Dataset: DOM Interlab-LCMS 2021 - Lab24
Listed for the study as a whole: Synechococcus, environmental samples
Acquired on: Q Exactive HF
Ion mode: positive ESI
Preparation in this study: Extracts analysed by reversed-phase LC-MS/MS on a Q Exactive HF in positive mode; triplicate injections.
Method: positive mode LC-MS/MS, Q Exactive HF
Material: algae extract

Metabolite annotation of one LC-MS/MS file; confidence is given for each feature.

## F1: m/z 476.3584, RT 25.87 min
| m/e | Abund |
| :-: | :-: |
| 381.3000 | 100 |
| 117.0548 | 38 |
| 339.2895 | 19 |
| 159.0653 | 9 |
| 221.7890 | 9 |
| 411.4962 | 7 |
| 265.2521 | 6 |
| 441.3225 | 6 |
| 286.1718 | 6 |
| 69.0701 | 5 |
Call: C25H50NO7+; most likely C25H46O7 as [M+NH4]+. No structure assigned.
Peaks:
- 69.0701 C5H9+
- 117.0548 C5H9O3+
- 159.0653 C7H11O4+
- 265.2521 C18H33O+
- 339.2895 C21H39O3+
- 381.3000 C23H41O4+ (C2H9NO3 lost)
- 441.3225 C25H45O6+ (H2O + NH3 lost)
Chance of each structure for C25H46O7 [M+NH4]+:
- CCCCCCCCCCCCCCCC(CC(=O)OC(CO)COC(C)=O)OC(C)=O, p=0.09
- something else, p=0.91

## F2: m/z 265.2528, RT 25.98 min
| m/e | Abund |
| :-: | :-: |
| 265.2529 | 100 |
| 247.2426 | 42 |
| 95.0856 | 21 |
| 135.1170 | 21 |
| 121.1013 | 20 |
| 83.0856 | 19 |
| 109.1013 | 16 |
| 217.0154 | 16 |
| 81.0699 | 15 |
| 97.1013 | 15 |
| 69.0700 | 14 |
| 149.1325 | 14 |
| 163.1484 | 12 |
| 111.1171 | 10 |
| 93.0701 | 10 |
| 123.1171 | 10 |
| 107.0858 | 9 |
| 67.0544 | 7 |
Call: The ion is C18H33O+. Likely class: Fatty Acyls.
Peaks:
- 67.0544 C5H7+
- 69.0700 C5H9+
- 81.0699 C6H9+
- 83.0856 C6H11+
- 93.0701 C7H9+
- 95.0856 C7H11+
- 97.1013 C7H13+
- 107.0858 C8H11+
- 109.1013 C8H13+
- 111.1171 C8H15+
- 123.1171 C9H15+
- 135.1170 C10H15+
- 149.1325 C11H17+
- 163.1484 C12H19+
- 247.2426 C18H31+ (H2O lost)
- 265.2529 precursor

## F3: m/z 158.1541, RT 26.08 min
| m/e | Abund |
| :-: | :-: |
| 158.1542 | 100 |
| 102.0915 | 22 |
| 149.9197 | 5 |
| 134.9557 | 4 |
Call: C9H20NO+; most likely C9H19NO as [M+H]+. No structure assigned.
Peaks:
- 102.0915 C5H12NO+ (C4H8 lost)
- 158.1542 precursor

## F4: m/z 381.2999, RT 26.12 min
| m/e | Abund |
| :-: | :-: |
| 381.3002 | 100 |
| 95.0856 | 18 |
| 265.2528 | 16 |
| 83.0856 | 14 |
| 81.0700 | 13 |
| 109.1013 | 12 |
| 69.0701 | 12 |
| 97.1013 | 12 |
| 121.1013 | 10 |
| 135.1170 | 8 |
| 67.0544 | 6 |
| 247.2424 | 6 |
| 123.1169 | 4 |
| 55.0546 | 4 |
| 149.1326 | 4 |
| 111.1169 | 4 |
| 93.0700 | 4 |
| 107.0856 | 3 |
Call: The ion is C23H41O4+. Likely class: Glycerolipids.
Peaks:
- 55.0546 C4H7+
- 67.0544 C5H7+
- 69.0701 C5H9+
- 81.0700 C6H9+
- 83.0856 C6H11+
- 93.0700 C7H9+
- 95.0856 C7H11+
- 97.1013 C7H13+
- 107.0856 C8H11+
- 109.1013 C8H13+
- 111.1169 C8H15+
- 123.1169 C9H15+
- 135.1170 C10H15+
- 149.1326 C11H17+
- 247.2424 C18H31+
- 265.2528 C18H33O+
- 381.3002 precursor

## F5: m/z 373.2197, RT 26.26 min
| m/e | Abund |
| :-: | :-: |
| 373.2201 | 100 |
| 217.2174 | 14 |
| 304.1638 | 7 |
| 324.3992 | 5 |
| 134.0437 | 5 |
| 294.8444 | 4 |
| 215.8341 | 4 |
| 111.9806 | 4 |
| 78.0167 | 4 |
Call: Not annotated.

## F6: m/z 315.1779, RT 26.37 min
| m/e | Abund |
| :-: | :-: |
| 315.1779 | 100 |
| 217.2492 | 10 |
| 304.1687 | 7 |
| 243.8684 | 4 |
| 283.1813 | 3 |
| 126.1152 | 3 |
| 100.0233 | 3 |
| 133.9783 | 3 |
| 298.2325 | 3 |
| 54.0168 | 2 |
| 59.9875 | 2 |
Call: Unknown.

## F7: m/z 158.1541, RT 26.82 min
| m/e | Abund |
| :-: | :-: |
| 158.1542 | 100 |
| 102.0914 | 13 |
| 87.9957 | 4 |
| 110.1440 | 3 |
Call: C9H20NO+; most likely C9H19NO as [M+H]+. No structure assigned.
Peaks:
- 102.0914 C5H12NO+ (C4H8 lost)
- 158.1542 precursor

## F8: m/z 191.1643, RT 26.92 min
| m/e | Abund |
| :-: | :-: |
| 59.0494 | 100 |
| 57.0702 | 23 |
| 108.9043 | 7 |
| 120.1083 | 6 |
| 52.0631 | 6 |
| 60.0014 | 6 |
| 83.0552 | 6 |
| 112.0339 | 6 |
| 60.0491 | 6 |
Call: C10H23O3+; most likely C10H22O3 as [M+H]+. No structure assigned.
Peaks:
- 57.0702 C4H9+
- 59.0494 C3H7O+
Chance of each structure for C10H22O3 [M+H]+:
- 1-(1-butoxypropan-2-yloxy)propan-2-ol, CCCCOCC(C)OCC(C)O, p=0.19
- 2-(2-butoxypropoxy)propan-1-ol, CCCCOC(C)COC(C)CO, p=0.03
- something else, p=0.78

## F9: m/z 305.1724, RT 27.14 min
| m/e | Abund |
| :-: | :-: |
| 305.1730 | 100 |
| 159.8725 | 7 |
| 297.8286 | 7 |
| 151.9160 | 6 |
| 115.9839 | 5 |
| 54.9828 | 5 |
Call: No confident match or formula.

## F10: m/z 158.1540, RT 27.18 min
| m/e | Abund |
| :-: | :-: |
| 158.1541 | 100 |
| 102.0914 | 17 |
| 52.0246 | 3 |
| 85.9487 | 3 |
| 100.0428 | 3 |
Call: C9H20NO+; most likely C9H19NO as [M+H]+. No structure assigned.
Peaks:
- 102.0914 C5H12NO+ (C4H8 lost)
- 158.1541 precursor

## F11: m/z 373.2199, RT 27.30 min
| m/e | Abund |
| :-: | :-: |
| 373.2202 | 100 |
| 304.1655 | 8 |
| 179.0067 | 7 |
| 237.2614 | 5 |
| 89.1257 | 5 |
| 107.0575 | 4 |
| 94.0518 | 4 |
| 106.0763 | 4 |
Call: No confident match or formula.

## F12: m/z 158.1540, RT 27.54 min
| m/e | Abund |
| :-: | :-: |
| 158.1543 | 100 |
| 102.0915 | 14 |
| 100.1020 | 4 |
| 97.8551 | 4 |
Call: C9H20NO+; most likely C9H19NO as [M+H]+. No structure assigned.
Peaks:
- 102.0915 C5H12NO+ (C4H8 lost)
- 158.1543 precursor

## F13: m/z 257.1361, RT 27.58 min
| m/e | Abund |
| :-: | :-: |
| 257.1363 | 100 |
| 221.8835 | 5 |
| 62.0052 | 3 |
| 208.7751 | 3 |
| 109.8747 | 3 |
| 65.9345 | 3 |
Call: No annotation.

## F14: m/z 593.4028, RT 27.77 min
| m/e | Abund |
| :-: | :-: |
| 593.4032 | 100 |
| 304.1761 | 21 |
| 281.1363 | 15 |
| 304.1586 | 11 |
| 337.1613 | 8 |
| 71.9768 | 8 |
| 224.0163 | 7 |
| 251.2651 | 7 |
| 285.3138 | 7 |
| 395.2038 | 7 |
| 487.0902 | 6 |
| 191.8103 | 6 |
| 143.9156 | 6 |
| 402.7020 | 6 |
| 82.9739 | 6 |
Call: No annotation.

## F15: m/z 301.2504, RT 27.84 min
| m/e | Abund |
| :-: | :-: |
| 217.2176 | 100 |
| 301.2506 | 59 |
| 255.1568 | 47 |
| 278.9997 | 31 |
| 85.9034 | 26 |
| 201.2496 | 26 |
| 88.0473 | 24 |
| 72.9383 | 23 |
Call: Unassigned.

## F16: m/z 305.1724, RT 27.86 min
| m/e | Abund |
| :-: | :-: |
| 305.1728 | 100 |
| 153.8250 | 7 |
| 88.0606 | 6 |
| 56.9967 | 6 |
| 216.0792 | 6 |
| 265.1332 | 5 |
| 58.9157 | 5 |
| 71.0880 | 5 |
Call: No confident match or formula.

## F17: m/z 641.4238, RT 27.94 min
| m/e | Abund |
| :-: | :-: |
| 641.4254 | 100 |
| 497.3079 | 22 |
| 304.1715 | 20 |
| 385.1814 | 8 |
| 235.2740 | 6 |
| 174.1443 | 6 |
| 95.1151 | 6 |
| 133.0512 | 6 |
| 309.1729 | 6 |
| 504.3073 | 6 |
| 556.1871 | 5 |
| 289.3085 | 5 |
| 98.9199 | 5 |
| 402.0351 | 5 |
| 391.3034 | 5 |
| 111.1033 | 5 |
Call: Not annotated.

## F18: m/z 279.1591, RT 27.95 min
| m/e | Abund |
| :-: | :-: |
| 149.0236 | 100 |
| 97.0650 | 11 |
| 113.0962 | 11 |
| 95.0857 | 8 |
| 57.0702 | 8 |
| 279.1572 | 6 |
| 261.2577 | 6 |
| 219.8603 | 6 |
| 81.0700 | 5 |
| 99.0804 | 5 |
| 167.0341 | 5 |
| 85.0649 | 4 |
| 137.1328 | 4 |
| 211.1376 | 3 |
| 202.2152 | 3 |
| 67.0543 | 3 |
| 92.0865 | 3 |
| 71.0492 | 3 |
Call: C16H23O4+; most likely C16H22O4 as [M+H]+. No structure assigned. Likely class: Benzene and substituted derivatives.
Peaks:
- 57.0702 C4H9+
- 81.0700 C6H9+
- 85.0649 C5H9O+
- 95.0857 C7H11+
- 97.0650 C6H9O+
- 99.0804 C6H11O+
- 113.0962 C7H13O+
- 149.0236 C8H5O3+
- 167.0341 C8H7O4+
- 279.1572 precursor
Chance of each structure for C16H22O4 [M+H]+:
- Dibutyl phthalate, CCCCOC(=O)c1ccccc1C(=O)OCCCC, p=0.30
- Diisobutyl phthalate, CC(C)COC(=O)c1ccccc1C(=O)OCC(C)C, p=0.05
- Di-tert-butyl phthalate, CC(C)(C)OC(=O)c1ccccc1C(=O)OC(C)(C)C, p=0.05
- MEHP, CCCCC(CC)COC(=O)c1ccccc1C(=O)O, p=0.04
- Octyl hydrogen phthalate, CCCCCCCCOC(=O)c1ccccc1C(=O)O, p=0.03
- something else, p=0.53

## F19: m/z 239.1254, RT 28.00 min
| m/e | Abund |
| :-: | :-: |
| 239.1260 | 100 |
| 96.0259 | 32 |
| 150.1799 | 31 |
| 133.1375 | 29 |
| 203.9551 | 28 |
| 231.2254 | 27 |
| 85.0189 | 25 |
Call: No annotation.

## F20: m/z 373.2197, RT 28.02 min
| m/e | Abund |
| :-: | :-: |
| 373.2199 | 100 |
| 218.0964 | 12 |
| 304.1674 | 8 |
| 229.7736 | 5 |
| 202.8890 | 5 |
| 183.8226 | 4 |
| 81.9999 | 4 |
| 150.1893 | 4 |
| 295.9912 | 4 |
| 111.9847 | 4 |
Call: Unknown.

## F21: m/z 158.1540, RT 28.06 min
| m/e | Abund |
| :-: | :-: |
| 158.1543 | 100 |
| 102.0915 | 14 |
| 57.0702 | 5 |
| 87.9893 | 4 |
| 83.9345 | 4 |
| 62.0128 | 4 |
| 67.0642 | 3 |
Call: C9H20NO+; most likely C9H19NO as [M+H]+. No structure assigned.
Peaks:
- 57.0702 C4H9+
- 102.0915 C5H12NO+ (C4H8 lost)
- 158.1543 precursor
Chance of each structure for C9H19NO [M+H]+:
- N,N-dibutylformamide, CCCCN(C=O)CCCC, p=0.27
- N-tert-butyl-2,2-dimethylpropanamide, CC(C)(C)NC(=O)C(C)(C)C, p=0.04
- something else, p=0.69

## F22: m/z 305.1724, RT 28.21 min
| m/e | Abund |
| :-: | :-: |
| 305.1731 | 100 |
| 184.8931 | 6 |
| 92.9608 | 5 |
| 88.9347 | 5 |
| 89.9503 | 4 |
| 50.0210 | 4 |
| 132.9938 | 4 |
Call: Not annotated.

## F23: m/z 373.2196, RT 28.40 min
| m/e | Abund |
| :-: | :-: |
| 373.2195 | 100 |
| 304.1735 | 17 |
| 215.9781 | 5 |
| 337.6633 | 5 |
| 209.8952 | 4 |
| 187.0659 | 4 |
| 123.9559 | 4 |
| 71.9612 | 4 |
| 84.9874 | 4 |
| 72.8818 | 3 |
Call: No annotation.

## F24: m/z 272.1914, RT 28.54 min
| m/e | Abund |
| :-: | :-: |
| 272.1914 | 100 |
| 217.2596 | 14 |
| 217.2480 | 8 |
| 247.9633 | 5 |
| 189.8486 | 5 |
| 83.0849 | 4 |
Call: No confident match or formula.

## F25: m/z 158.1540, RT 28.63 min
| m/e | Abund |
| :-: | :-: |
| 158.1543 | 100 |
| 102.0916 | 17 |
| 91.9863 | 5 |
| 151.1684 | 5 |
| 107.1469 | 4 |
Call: C9H20NO+; most likely C9H19NO as [M+H]+. No structure assigned.
Peaks:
- 102.0916 C5H12NO+ (C4H8 lost)
- 158.1543 precursor

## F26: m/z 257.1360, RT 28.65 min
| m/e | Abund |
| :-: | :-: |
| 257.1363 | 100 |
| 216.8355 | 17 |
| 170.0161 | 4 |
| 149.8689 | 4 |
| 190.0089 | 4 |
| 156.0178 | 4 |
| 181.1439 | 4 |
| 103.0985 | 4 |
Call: No confident match or formula.

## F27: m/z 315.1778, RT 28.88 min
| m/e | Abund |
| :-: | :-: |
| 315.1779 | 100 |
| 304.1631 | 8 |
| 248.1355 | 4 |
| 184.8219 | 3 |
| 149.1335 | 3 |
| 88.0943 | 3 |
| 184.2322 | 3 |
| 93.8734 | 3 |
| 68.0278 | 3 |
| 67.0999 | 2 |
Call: Not annotated.

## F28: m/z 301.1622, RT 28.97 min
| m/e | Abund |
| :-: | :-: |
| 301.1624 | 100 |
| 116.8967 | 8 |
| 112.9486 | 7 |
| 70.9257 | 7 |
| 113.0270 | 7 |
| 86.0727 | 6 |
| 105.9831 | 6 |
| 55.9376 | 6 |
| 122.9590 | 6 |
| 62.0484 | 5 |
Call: No annotation.

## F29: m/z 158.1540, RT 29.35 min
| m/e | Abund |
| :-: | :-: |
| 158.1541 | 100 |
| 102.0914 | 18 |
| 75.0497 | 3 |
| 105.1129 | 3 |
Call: C9H20NO+; most likely C9H19NO as [M+H]+. No structure assigned.
Peaks:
- 102.0914 C5H12NO+ (C4H8 lost)
- 158.1541 precursor
